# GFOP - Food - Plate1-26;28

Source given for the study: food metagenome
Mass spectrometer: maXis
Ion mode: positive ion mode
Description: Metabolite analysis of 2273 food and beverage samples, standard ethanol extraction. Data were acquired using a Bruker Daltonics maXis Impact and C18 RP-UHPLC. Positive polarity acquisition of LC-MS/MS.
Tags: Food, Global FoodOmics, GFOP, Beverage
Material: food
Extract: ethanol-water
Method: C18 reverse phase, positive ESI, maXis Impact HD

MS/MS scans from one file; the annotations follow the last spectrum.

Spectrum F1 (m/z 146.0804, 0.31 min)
INTENSE (> 33 %): m/z 82.064 [C5H8N+] / 84.044 [C4H6NO+] / 100.075 [C5H10NO+]
MODERATE (8–33 %): m/z 146.080 [precursor]
FAINT (≤ 8 %): m/z 67.042 / 83.068 / 84.079 [C5H10N+] / 101.076 / 130.050 [C5H8NO3+]
Spectrum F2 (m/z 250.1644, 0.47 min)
INTENSE (> 33 %): m/z 232.154 [C11H22NO4+]
MODERATE (8–33 %): m/z 170.116 / 176.091 [C7H14NO4+] / 214.143 [C11H20NO3+] / 233.156
FAINT (≤ 8 %): m/z 100.113 [C6H14N+] / 116.068 / 130.120 / 142.122 [C8H16NO+] / 154.122 [C9H16NO+] / 158.081 / 172.134
Spectrum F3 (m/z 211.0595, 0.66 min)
INTENSE (> 33 %): m/z 91.053 [C7H7+] / 107.048 [C7H7O+] / 119.048 [C8H7O+] / 147.043 [C9H7O2+]
MODERATE (8–33 %): m/z 95.049 [C6H7O+] / 120.053
FAINT (≤ 8 %): m/z 92.059 / 108.051 / 137.059 [C8H9O2+] / 148.046
Spectrum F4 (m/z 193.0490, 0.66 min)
INTENSE (> 33 %): m/z 91.054 [C7H7+] / 119.048 [C8H7O+] / 147.043 [C9H7O2+]
FAINT (≤ 8 %): m/z 120.051 / 148.047
Spectrum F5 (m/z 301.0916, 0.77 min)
INTENSE (> 33 %): m/z 139.039 [C7H7O3+]
MODERATE (8–33 %): m/z 95.049 [C6H7O+] / 121.027 [C7H5O2+]
FAINT (≤ 8 %): m/z 127.040 / 129.100 / 157.051 / 196.043
Spectrum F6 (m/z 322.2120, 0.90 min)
INTENSE (> 33 %): m/z 145.028 [C9H5O2+] / 177.054 [C10H9O3+]
MODERATE (8–33 %): m/z 178.057 / 322.211 [precursor]
FAINT (≤ 8 %): m/z 117.032 [C8H5O+] / 146.030 / 149.059 / 234.111 / 248.127 [C14H18NO3+] / 305.187
Spectrum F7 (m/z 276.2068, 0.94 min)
INTENSE (> 33 %): m/z 131.048 [C9H7O+] / 188.106 [C12H14NO+]
MODERATE (8–33 %): m/z 103.053 [C8H7+] / 132.054 / 189.107 / 259.178 [C16H23N2O+]
FAINT (≤ 8 %): m/z 72.079 [C4H10N+] / 260.184
Spectrum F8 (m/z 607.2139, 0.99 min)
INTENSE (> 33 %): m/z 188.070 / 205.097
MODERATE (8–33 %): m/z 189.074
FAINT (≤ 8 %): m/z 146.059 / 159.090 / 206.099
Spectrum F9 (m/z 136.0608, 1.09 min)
INTENSE (> 33 %): m/z 119.034 [C5H3N4+] / 136.061 [precursor]
MODERATE (8–33 %): m/z 92.022
FAINT (≤ 8 %): m/z 103.054 / 109.050 / 120.035
Spectrum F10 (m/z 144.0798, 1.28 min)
INTENSE (> 33 %): m/z 115.053 [C9H7+] / 117.058 / 144.079 [precursor]
MODERATE (8–33 %): m/z 91.053 [C7H7+] / 116.059 / 127.054 [C10H7+] / 142.064
FAINT (≤ 8 %): m/z 89.038 [C7H5+] / 90.045 / 92.055 / 103.053 [C8H7+] / 104.048 [C7H6N+] / 105.043 / 118.061 / 126.046 / 128.052 / 129.048
Spectrum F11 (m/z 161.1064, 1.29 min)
INTENSE (> 33 %): m/z 143.072 / 144.079 [C10H10N+]
MODERATE (8–33 %): m/z 115.054 [C9H7+] / 117.068 [C9H9+] / 145.082 / 155.059
FAINT (≤ 8 %): m/z 127.056 / 128.052 / 142.064
Spectrum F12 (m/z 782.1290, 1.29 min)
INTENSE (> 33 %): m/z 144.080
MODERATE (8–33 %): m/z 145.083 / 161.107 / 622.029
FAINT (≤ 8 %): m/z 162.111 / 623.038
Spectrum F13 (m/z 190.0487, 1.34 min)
INTENSE (> 33 %): m/z 162.055 [C9H8NO2+]
MODERATE (8–33 %): m/z 116.048 [C8H6N+] / 144.043 [C9H6NO+] / 163.057
FAINT (≤ 8 %): m/z 89.038 [C7H5+] / 134.062
Spectrum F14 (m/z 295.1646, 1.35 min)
INTENSE (> 33 %): m/z 136.074 [C8H10NO+]
MODERATE (8–33 %): m/z 119.048 [C8H7O+] / 123.045 [C7H7O2+] / 147.046 / 165.056 / 173.058 / 198.053 / 216.064 / 234.074
FAINT (≤ 8 %): m/z 86.095 [C5H12N+] / 91.054 [C7H7+] / 98.024 [C4H4NO2+] / 135.042 [C8H7O2+] / 170.060 / 171.046 / 188.068 / 206.079 [C11H12NO3+]
Spectrum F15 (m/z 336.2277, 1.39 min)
INTENSE (> 33 %): m/z 191.069 [C11H11O3+]
MODERATE (8–33 %): m/z 163.075 [C10H11O2+] / 192.073
FAINT (≤ 8 %): m/z 336.228 [precursor]
Spectrum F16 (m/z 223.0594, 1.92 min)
INTENSE (> 33 %): m/z 105.069 [C8H9+] / 131.048 [C9H7O+] / 133.064 [C9H9O+] / 159.043 [C10H7O2+] / 161.059 [C10H9O2+] / 171.054
MODERATE (8–33 %): m/z 103.053 [C8H7+] / 115.053 [C9H7+] / 160.050 / 177.054 [C10H9O3+] / 187.038 [C11H7O3+]
FAINT (≤ 8 %): m/z 105.046 / 106.072 / 107.049 [C7H7O+] / 132.054 / 134.066 / 142.040 / 143.050 [C10H7O+] / 149.059 [C9H9O2+] / 162.063 / 172.057
Spectrum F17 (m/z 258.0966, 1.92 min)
INTENSE (> 33 %): m/z 107.048 [C7H7O+] / 133.064 [C9H9O+] / 161.059 [C10H9O2+]
MODERATE (8–33 %): m/z 105.069 [C8H9+] / 159.043 [C10H7O2+] / 171.055 / 177.053 [C10H9O3+] / 187.038 [C11H7O3+] / 205.049 [C11H9O4+]
FAINT (≤ 8 %): m/z 108.052 / 115.053 / 131.048 [C9H7O+] / 134.067 / 149.059 [C9H9O2+] / 162.061 / 195.064
Spectrum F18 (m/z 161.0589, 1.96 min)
INTENSE (> 33 %): m/z 115.053 [C9H7+] / 133.063 [C9H9O+]
MODERATE (8–33 %): m/z 103.053 [C8H7+] / 105.069 [C8H9+] / 116.057 / 131.049 [C9H7O+] / 132.055 / 142.040 / 143.048 [C10H7O+] / 161.059 [precursor]
FAINT (≤ 8 %): m/z 79.055 / 89.037 [C7H5+] / 105.044 / 107.048 [C7H7O+] / 134.066

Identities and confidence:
F1 (146.0804): C6H12NO3+; most likely C6H11NO3 as [M+H]+. No structure assigned. Class: Carboxylic acids and derivatives.
Chance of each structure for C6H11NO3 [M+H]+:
  CN1CC(O)CC1C(=O)O 0.30
  O=C(O)C1CCC(O)CN1 0.09
  other 0.61
F2 (250.1644): Level 3: related to *NC(C=O)C(O)C(O)C(O)CO with * = one 10:1 alkyl chain, with -C5H8 (-68.0626 Da). Likely C11H23NO5, observed as [M+H]+. Treat the relationship as a lead only.
F3 (211.0595): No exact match. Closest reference: 4-Hydroxyphenyllactic acid, CC(O)(C(=O)O)c1ccc(O)cc1 ([M+H]+ 183.0652), shifted by +27.9949 (+CO). Formula C10H10O5, [M+H]+. Treat the relationship as a lead only.
F4 (193.0490): C10H9O4+; most likely C10H8O4 as [M+H]+. No structure assigned.
F5 (301.0916): C13H17O8+; most likely C13H16O8 as [M+H]+. No structure assigned.
Chance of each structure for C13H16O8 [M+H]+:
  Benzoic acid + 1O, O-Hex, O=C(O)c1ccc(OC2OC(CO)C(O)C(O)C2O)cc1 0.10
  1-(4-Hydroxybenzoyl)glucose, O=C(OC1OC(CO)C(O)C(O)C1O)c1ccc(O)cc1 0.09
  other 0.81
F6 (322.2120): C17H28N3O3+; most likely C17H27N3O3 as [M+H]+. No structure assigned. Class: Phenols.
Chance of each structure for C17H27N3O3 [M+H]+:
  COc1cc(C=CC(=O)NCCCCNCCCN)ccc1O 0.30
  COc1cc(C=CC(=O)NCCCNCCCCN)ccc1O (in silico) 0.07
  other 0.63
F7 (276.2068): C16H26N3O+; most likely C16H25N3O as [M+H]+. No structure assigned.
Chance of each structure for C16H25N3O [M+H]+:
  N-[4-(3-aminopropylamino)butyl]-3-phenylprop-2-enamide, NCCCNCCCCNC(=O)C=Cc1ccccc1 (in silico) 0.07
  Cinnamic acid acylated spermidine, NCCCCNCCCNC(=O)C=Cc1ccccc1 0.06
  other 0.87
F8 (607.2139): Unknown.
F9 (136.0608): Composition C5H6N5+; not identified further.
F10 (144.0798): Composition C10H10N+; not identified further. Class: Indoles and derivatives.
F11 (161.1064): Composition C10H13N2+; not identified further. Class: Indoles and derivatives. Possibly an in-source product of F12.
F12 (782.1290): Unknown.
F13 (190.0487): Level 2: Kynurenic acid | C10H7NO3 | [M+H]+ | O=C(O)c1cc(=O)c2ccccc2[nH]1
F14 (295.1646): C15H23N2O4+; most likely C15H22N2O4 as [M+H]+. No structure assigned. Class: Carboxylic acids and derivatives.
F15 (336.2277): C18H30N3O3+; most likely C18H29N3O3 as [M+H]+. No structure assigned.
Chance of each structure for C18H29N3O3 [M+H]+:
  COc1ccc(C=CC(=O)NCCCCNCCCN)cc1OC (in silico) 0.20
  COc1ccc(C=CC(=O)NCCCNCCCCN)cc1OC (in silico) 0.04
  other 0.76
F16 (223.0594): Composition C11H11O5+; not identified further.
F17 (258.0966): C11H16NO6+; most likely C11H12O6 as [M+NH4]+. No structure assigned.
F18 (161.0589): Composition C10H9O2+; not identified further. Possibly an in-source product of F16.
